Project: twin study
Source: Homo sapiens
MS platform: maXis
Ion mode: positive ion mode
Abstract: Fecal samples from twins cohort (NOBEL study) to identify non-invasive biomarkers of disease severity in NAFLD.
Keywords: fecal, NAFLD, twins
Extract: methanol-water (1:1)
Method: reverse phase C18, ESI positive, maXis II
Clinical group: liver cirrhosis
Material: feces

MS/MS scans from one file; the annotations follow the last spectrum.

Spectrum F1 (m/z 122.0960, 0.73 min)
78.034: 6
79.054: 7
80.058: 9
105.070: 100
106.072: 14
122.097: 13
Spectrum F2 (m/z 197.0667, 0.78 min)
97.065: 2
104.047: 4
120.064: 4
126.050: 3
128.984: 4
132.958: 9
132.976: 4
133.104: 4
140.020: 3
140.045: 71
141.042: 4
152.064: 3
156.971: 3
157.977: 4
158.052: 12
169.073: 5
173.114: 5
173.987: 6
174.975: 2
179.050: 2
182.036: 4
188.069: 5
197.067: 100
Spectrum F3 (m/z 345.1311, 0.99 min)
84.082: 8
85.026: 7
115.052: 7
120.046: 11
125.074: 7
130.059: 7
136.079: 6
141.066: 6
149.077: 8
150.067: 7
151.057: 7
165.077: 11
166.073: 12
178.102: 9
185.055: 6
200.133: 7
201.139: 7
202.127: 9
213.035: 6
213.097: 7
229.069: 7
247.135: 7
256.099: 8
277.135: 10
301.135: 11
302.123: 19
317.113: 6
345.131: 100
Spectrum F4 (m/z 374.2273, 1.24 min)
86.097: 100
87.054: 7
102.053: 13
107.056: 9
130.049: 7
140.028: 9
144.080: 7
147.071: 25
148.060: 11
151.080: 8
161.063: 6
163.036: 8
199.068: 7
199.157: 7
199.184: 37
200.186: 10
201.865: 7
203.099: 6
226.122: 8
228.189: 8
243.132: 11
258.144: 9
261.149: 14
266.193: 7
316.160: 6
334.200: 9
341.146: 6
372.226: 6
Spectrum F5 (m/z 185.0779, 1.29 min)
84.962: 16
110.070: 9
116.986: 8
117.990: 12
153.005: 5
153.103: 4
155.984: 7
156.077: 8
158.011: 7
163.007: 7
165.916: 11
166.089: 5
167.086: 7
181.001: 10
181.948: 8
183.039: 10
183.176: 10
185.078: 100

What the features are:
F1 (122.0960): The ion is C8H12N+.
Peak formulas, by exact mass: 122.097: precursor; 105.070: C8H9+ loss of NH3; 79.054: C6H7+ loss of C2H5N; 78.034: C5H4N+ loss of C3H8
F2 (197.0667): C7H9N4O3+; most likely C7H8N4O3 as [M+H]+. No structure assigned.
Peak formulas, by exact mass: 197.067: precursor; 140.045: C5H6N3O2+ loss of C2H3NO
Candidates for C7H8N4O3 [M+H]+, with the chance of each: 1,7-dimethyluric acid, Cn1c(=O)[nH]c2[nH]c(=O)n(C)c2c1=O: 30%; 1,9-dimethyluric acid, Cn1c(=O)[nH]c2c([nH]c(=O)n2C)c1=O: 30%; none of these: 40%
F3 (345.1311): Unassigned.
F4 (374.2273): The ion is C17H32N3O6+.
Peak formulas, by exact mass: 261.149: C16H21O3+ loss of CH11N3O3; 258.144: C11H20N3O4+ loss of C6H12O2; 243.132: C11H19N2O4+ loss of C6H13NO2; 226.122: C15H16NO+ loss of C2H16N2O5; 148.060: C5H10NO4+; 144.080: C10H10N+; 130.049: C5H8NO3+; 87.054: C3H7N2O+; 86.097: C5H12N+
Candidates for C17H31N3O6 [M+H]+, with the chance of each: Leu-Leu-Glu, CC(C)CC(N)C(=O)NC(CC(C)C)C(=O)NC(CCC(=O)O)C(=O)O: 21%; Ile-Ile-Glu, CCC(C)C(N)C(=O)NC(C(=O)NC(CCC(=O)O)C(=O)O)C(C)CC: 20%; Ile-Leu-Glu, CCC(C)C(N)C(=O)NC(CC(C)C)C(=O)NC(CCC(=O)O)C(=O)O: 10%; Leu-Ile-Glu, CCC(C)C(NC(=O)C(N)CC(C)C)C(=O)NC(CCC(=O)O)C(=O)O: 7%; none of these: 42%
F5 (185.0779): Not annotated.
